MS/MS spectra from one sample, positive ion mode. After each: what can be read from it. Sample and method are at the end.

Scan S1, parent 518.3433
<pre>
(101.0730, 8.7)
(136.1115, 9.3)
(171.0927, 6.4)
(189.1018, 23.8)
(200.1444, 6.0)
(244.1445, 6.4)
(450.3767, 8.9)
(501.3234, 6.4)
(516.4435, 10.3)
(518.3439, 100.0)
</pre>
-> Unknown. It comes off at 21.1 min.

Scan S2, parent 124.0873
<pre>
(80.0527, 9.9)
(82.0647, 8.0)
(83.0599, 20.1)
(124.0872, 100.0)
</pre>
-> The ion is C6H10N3+. It comes off at 21.2 min.
Annotated peaks: 124.0872 precursor; 83.0599 C4H7N2+; 82.0647 C5H8N+

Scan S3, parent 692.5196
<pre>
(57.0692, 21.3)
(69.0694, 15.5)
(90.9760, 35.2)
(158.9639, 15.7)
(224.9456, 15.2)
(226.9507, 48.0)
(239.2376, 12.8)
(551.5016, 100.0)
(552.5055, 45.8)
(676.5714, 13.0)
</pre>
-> [M+H]+ of PE 32:0, C37H74NO8P (rule-based lipid annotation). It comes off at 21.2 min.
Annotated peaks: 551.5016 C35H67O4+; 239.2376 C16H31O+; 69.0694 C5H9+; 57.0692 C4H9+

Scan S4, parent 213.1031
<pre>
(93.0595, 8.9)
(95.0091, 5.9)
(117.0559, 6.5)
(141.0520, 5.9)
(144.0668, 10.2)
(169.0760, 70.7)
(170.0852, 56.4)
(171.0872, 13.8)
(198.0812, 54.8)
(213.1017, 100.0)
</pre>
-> [M+H]+ of Harmine (C13H12N2O); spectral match. COc1ccc2c(c1)[nH]c1c(C)nccc12 Isomers are not excluded. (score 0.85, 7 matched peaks). It comes off at 21.1 min.
Annotated peaks: 213.1017 precursor; 169.0760 C11H9N2+

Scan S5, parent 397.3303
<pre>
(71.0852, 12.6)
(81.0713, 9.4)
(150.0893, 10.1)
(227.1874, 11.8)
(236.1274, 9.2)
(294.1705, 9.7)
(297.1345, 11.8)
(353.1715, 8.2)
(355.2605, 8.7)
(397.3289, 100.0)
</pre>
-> No annotation. It comes off at 21.1 min.

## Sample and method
Sample origin: Pseudomonas aeruginosa
Mass spectrometer: timsTOF Pro
Extract: methanol
Strain: isolate F2059
Method: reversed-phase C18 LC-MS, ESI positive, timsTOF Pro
Time: grown to OD600 about 2
Medium: LB medium
Material: bacterial cell pellet
Title: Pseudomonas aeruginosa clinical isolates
